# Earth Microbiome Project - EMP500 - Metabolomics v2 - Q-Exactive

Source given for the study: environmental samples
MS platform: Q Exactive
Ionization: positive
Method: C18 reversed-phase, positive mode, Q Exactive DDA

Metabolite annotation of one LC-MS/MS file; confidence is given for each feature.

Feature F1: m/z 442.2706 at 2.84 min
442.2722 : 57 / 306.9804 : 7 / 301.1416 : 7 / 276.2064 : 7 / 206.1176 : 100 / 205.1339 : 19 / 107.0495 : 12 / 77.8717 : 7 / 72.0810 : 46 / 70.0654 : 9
Likely formula C25H35N3O4 ([M+H]+, ion C25H36N3O4+). Confidence 0.92.
Peak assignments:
442.2722 C25H36N3O4+ (precursor)
276.2064 C16H26N3O+ (loss of C9H10O3)
206.1176 C12H16NO2+
205.1339 C12H17N2O+
107.0495 C7H7O+
72.0810 C4H10N+
70.0654 C4H8N+
Chance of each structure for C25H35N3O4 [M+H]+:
0.17 NCCCCN(CCCNC(=O)CCc1ccc(O)cc1)C(=O)CCc1ccc(O)cc1 (in silico)
0.03 O=C(CCc1ccc(O)cc1)NCCCCNCCCNC(=O)CCc1ccc(O)cc1 (in silico)
0.80 something else

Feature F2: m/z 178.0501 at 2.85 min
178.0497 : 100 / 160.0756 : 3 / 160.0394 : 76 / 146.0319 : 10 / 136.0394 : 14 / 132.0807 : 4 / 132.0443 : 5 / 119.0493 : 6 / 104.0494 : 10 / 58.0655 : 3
The ion is C9H8NO3+. Confidence 1.00.
Peak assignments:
178.0497 C9H8NO3+ (precursor)
160.0394 C9H6NO2+ (loss of H2O)
136.0394 C7H6NO2+ (loss of C2H2O)
132.0443 C8H6NO+ (loss of CH2O2)
119.0493 C8H7O+ (loss of CHNO2)
104.0494 C7H6N+ (loss of C2H2O3)
Chance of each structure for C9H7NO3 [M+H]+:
0.08 2-hydroxy-1H-indole-3-carboxylic acid, O=C(O)c1c(O)[nH]c2ccccc12
0.06 ABOA, CC(=O)c1cccc2oc(=O)[nH]c12
0.86 something else

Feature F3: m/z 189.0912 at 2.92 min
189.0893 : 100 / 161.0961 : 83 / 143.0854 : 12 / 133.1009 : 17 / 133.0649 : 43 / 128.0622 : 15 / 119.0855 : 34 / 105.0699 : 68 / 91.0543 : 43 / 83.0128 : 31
No annotation.

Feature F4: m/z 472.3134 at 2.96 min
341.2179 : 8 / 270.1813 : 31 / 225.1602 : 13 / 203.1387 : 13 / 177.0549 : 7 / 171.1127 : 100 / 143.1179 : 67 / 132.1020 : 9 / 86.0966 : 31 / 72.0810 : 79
Likely formula C22H41N5O6 ([M+H]+, ion C22H42N5O6+). Class: Carboxylic acids and derivatives. Confidence 0.91.
Peak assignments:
341.2179 C16H29N4O4+ (loss of C6H13NO2)
270.1813 C13H24N3O3+
225.1602 C12H21N2O2+
203.1387 C9H19N2O3+
177.0549 C10H9O3+
171.1127 C8H15N2O2+
143.1179 C7H15N2O+
132.1020 C6H14NO2+
86.0966 C5H12N+
72.0810 C4H10N+
Chance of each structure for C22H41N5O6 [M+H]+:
0.11 CC(C)CC(NC(=O)C(NC(=O)C(C)NC(=O)C(N)C(C)C)C(C)C)C(=O)NC(C)C(=O)O (in silico)
0.89 something else

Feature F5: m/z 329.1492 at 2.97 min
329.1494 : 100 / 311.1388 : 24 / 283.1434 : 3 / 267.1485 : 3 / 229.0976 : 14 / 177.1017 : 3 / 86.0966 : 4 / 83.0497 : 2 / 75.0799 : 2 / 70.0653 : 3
The ion is C18H21N2O4+. Confidence 0.98.
Peak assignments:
329.1494 C18H21N2O4+ (precursor)
311.1388 C18H19N2O3+ (loss of H2O)
283.1434 C17H19N2O2+ (loss of CH2O2)
267.1485 C17H19N2O+ (loss of CH2O3)
229.0976 C13H13N2O2+ (loss of C5H8O2)
177.1017 C10H13N2O+ (loss of C8H8O3)
86.0966 C5H12N+
83.0497 C5H7O+
75.0799 C4H11O+
70.0653 C4H8N+
Chance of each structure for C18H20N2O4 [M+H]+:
0.30 CC(=O)C(C=Nc1ccc(N=CC(C(C)=O)=C(C)O)cc1)=C(C)O
0.19 CC(=O)C(=CNc1ccccc1NC=C(C(C)=O)C(C)=O)C(C)=O
0.51 something else

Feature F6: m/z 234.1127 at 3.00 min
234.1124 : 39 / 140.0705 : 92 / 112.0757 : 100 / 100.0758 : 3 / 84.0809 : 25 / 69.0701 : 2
Likely formula C13H15NO3 ([M+H]+, ion C13H16NO3+). Confidence 0.71.
Peak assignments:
234.1124 C13H16NO3+ (precursor)
140.0705 C7H10NO2+ (loss of C6H6O)
112.0757 C6H10NO+ (loss of C7H6O2)
84.0809 C5H10N+ (loss of C8H6O3)
Chance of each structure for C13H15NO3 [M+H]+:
0.17 1-(2-phenoxyethyl)piperidine-2,6-dione, O=C1CCCC(=O)N1CCOc1ccccc1
0.83 something else

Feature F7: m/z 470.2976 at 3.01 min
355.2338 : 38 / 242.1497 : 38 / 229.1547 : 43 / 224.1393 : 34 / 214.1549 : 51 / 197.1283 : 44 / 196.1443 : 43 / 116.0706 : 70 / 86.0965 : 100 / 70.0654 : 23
Likely formula C22H39N5O6 ([M+H]+, ion C22H40N5O6+). Confidence 0.99.
Peak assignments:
355.2338 C17H31N4O4+ (loss of C5H9NO2)
242.1497 C11H20N3O3+
229.1547 C11H21N2O3+
224.1393 C11H18N3O2+
214.1549 C10H20N3O2+
197.1283 C10H17N2O2+
196.1443 C10H18N3O+
116.0706 C5H10NO2+
86.0965 C5H12N+
70.0654 C4H8N+
Chance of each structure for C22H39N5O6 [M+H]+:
0.10 Gln-Leu-Leu-Pro, CC(C)CC(NC(=O)C(N)CCC(N)=O)C(=O)NC(CC(C)C)C(=O)N1CCCC1C(=O)O
0.90 something else

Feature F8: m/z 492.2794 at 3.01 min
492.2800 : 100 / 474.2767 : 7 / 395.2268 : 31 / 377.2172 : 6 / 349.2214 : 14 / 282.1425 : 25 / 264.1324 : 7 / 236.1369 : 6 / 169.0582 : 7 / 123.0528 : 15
Likely formula C22H39N5O6 ([M+Na]+, ion C22H39N5NaO6+). Confidence 0.92.
Peak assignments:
492.2800 C22H39N5NaO6+ (precursor)
395.2268 C17H32N4NaO5+ (loss of C5H7NO)
349.2214 C16H30N4NaO3+ (loss of C6H9NO3)
282.1425 C11H21N3NaO4+
264.1324 C11H19N3NaO3+
236.1369 C10H19N3NaO2+
169.0582 C5H10N2NaO3+
123.0528 C4H8N2NaO+
